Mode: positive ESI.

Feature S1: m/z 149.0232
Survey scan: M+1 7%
65.039 3 C5H5+ loss of C3O3
83.022 2
96.127 2
98.036 1
105.034 2 C7H5O+ loss of CO2
108.056 2
121.029 24 C7H5O2+ loss of CO
121.040 4
149.023 100 precursor
Composition C8H5O3+; not identified further. Retention time: 1429 s. Energy setting: 35.

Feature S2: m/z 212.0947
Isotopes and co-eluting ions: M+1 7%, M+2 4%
58.066 1 C3H8N+
59.050 1 C3H7O+
72.081 4 C4H10N+
88.076 1 C4H10NO+
90.092 14 C4H12NO+
123.011 6 C3H7O3S+ loss of C4H11NO
141.022 1 C3H9O4S+ loss of C4H9N
164.038 1 C5H10NO3S+ loss of C2H8O
168.069 4 C5H14NO3S+ loss of C2H4O
212.095 100 precursor
Composition C7H18NO4S+; not identified further. Likely class: Organic sulfonic acids and derivatives. Retention time: 1472 s. Energy setting: 35.

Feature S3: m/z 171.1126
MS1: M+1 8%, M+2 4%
71.050 1
72.045 14 C3H6NO+ loss of C5H9NO
83.086 6 C6H11+ loss of C2H4N2O2
89.071 17 C3H9N2O+ loss of C5H6O
97.065 1
108.081 5 C7H10N+ loss of CH5NO2
114.091 10 C6H12NO+ loss of C2H3NO
125.108 41 C7H13N2+ loss of CH2O2
126.091 12 C7H12NO+ loss of CH3NO
142.086 8 C7H12NO2+ loss of CH3N
143.118 2
153.102 4 C8H13N2O+ loss of H2O
154.086 10 C8H12NO2+ loss of NH3
171.113 100 precursor
Composition C8H15N2O2+; not identified further. Retention time: 1462 s. Energy setting: 35.

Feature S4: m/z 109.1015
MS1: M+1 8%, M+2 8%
58.953 9
59.968 7
67.055 82 C5H7+ loss of C3H6
81.070 24 C6H9+ loss of C2H4
85.094 8
109.102 100 precursor
Composition C8H13+; not identified further. Retention time: 1465 s. Energy setting: 35.

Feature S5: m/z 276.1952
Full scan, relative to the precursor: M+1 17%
57.071 9 C4H9+
161.096 7 C11H13O+
177.127 7 C12H17O+ loss of C5H9NO
217.159 4
233.190 17 C16H25O+ loss of HNCO
234.185 100 C15H24NO+ loss of C2H2O
Composition C17H26NO2+; not identified further. Retention time: 1472 s. Energy setting: 35.

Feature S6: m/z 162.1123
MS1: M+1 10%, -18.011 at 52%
60.081 17 C3H10N+
68.070 7
103.039 23 C4H7O3+ loss of C3H9N
118.085 9
162.112 100 precursor
Composition C7H16NO3+; not identified further. Retention time: 1448 s. Energy setting: 35.

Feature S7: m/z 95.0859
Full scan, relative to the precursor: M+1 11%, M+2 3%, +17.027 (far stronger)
54.035 2
55.055 3 C4H7+ loss of C3H4
65.039 2
67.055 51 C5H7+ loss of C2H4
68.050 19
90.905 2
93.070 9
95.086 100 precursor
Composition C7H11+; not identified further. Retention time: 1455 s. Energy setting: 35.

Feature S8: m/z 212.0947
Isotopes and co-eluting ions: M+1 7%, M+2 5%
58.066 1 C3H8N+
72.081 4 C4H10N+
90.092 12 C4H12NO+
123.011 7 C3H7O3S+ loss of C4H11NO
141.022 1 C3H9O4S+ loss of C4H9N
164.038 1 C5H10NO3S+ loss of C2H8O
168.069 4 C5H14NO3S+ loss of C2H4O
212.095 100 precursor
Composition C7H18NO4S+; not identified further. Likely class: Organic sulfonic acids and derivatives. Retention time: 1448 s. Energy setting: 35.

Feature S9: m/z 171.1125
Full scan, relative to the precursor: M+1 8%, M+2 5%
72.041 2
72.045 12 C3H6NO+ loss of C5H9NO
83.086 4 C6H11+ loss of C2H4N2O2
89.071 20 C3H9N2O+ loss of C5H6O
108.081 4 C7H10N+ loss of CH5NO2
109.064 1
114.092 9 C6H12NO+ loss of C2H3NO
125.107 41 C7H13N2+ loss of CH2O2
126.091 12 C7H12NO+ loss of CH3NO
142.086 9 C7H12NO2+ loss of CH3N
153.102 3 C8H13N2O+ loss of H2O
154.086 9 C8H12NO2+ loss of NH3
171.113 100 precursor
Composition C8H15N2O2+; not identified further. Retention time: 1439 s. Energy setting: 35.

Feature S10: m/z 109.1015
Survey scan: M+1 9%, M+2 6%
67.055 100 C5H7+ loss of C3H6
81.070 30 C6H9+ loss of C2H4
109.102 88 precursor
Composition C8H13+; not identified further. Retention time: 1442 s. Energy setting: 35.

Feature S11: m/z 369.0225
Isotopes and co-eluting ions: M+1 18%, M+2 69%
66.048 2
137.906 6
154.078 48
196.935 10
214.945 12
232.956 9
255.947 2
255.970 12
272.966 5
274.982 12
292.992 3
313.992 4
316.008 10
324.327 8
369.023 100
Unknown. Retention time: 1458 s. Energy setting: 35.

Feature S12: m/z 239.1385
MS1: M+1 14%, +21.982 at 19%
110.060 5 C6H8NO+
148.113 3
165.138 18 C10H17N2+ loss of C2H2O3
166.123 4 C10H16NO+ loss of C2H3NO2
176.107 5 C11H14NO+ loss of CH5NO2
193.134 100 C11H17N2O+ loss of CH2O2
212.128 18 C11H18NO3+ loss of HCN
221.129 5 C12H17N2O2+ loss of H2O
239.139 22 precursor
Composition C12H19N2O3+; not identified further. Likely class: Carboxylic acids and derivatives. Retention time: 1455 s. Energy setting: 35.
Chance of each structure for C12H18N2O3 [M+H]+: O=C(O)C1C2CNCC(C2)C2CCCC(=O)N21, p=0.04 | 2-amino-6-(2-formyl-5-methylpyrrol-1-yl)hexanoic acid, Cc1ccc(C=O)n1CCCCC(N)C(=O)O (in silico), p=0.04 | O=C(O)C1CC2(CN1)CC1(CCCC1)NC2=O, p=0.03 | something else, p=0.89

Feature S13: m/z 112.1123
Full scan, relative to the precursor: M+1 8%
67.055 6 C5H7+ loss of C2H7N
93.070 2
95.086 58 C7H11+ loss of NH3
112.112 100 precursor
Composition C7H14N+; not identified further. Retention time: 1452 s. Energy setting: 35.

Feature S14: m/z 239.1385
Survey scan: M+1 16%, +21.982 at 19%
165.139 20 C10H17N2+ loss of C2H2O3
166.123 5 C10H16NO+ loss of C2H3NO2
176.107 8 C11H14NO+ loss of CH5NO2
184.132 4
193.134 100 C11H17N2O+ loss of CH2O2
194.119 5
212.128 15 C11H18NO3+ loss of HCN
221.128 5 C12H17N2O2+ loss of H2O
226.786 3
239.139 23 precursor
Composition C12H19N2O3+; not identified further. Likely class: Carboxylic acids and derivatives. Retention time: 1432 s. Energy setting: 35.
Chance of each structure for C12H18N2O3 [M+H]+: O=C(O)C1C2CNCC(C2)C2CCCC(=O)N21, p=0.04 | 2-amino-6-(2-formyl-5-methylpyrrol-1-yl)hexanoic acid, Cc1ccc(C=O)n1CCCCC(N)C(=O)O (in silico), p=0.04 | O=C(O)C1CC2(CN1)CC1(CCCC1)NC2=O, p=0.03 | something else, p=0.89

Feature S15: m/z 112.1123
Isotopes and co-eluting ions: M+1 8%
67.055 6 C5H7+ loss of C2H7N
93.070 2
95.061 2
95.086 61 C7H11+ loss of NH3
112.112 100 precursor
Composition C7H14N+; not identified further. Retention time: 1428 s. Energy setting: 35.

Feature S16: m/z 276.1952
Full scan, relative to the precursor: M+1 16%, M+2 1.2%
57.071 9 C4H9+
161.096 6 C11H13O+
177.128 8 C12H17O+ loss of C5H9NO
217.159 4 C15H21O+ loss of C2H5NO
233.190 18 C16H25O+ loss of HNCO
234.185 100 C15H24NO+ loss of C2H2O
Composition C17H26NO2+; not identified further. Retention time: 1448 s. Energy setting: 35.

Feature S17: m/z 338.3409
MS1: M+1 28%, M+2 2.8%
57.071 28 C4H9+
64.931 18
69.071 63 C5H9+
71.086 39 C5H11+
72.081 18
81.070 43 C6H9+
83.086 88 C6H11+
93.071 18 C7H9+
95.086 33 C7H11+
97.065 24 C6H9O+
97.102 100 C7H13+
109.102 36 C8H13+
111.117 30 C8H15+
114.092 27 C6H12NO+
121.102 38 C9H13+
125.097 29 C8H13O+
135.117 30 C10H15+
163.149 24 C12H19+
310.940 21
[M+H]+ of C22H43NO. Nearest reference: FA 22:1 amide; the fit is partial. (fatty acid amide). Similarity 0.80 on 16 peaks. Retention time: 1458 s. Energy setting: 35.

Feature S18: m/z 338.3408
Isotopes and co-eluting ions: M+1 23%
57.071 34 C4H9+
69.071 89 C5H9+
71.086 34 C5H11+
81.071 55 C6H9+
83.086 100 C6H11+
86.061 21 C4H8NO+
95.086 44 C7H11+
97.065 27 C6H9O+
97.102 91 C7H13+
100.076 52 C5H10NO+
107.086 26 C8H11+
111.081 33 C7H11O+
111.117 50 C8H15+
114.092 42 C6H12NO+
120.837 21
121.102 32 C9H13+
128.107 25 C7H14NO+
135.118 33 C10H15+
139.112 21 C9H15O+
163.149 29 C12H19+
177.165 21
192.103 26
C22H43NO, [M+H]+: FA 22:1 amide or an isomer (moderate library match). Compound class: fatty acid amide. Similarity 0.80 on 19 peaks. Retention time: 1435 s. Energy setting: 35.

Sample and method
Species: Mus musculus
Acquired on: Thermo Q Exactive Orbitrap
Preparation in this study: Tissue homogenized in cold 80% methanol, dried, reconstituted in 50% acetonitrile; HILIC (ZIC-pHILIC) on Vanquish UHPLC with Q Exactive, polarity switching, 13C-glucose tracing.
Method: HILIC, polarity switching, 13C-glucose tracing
Material: placenta
Genotype: wild type
Sample: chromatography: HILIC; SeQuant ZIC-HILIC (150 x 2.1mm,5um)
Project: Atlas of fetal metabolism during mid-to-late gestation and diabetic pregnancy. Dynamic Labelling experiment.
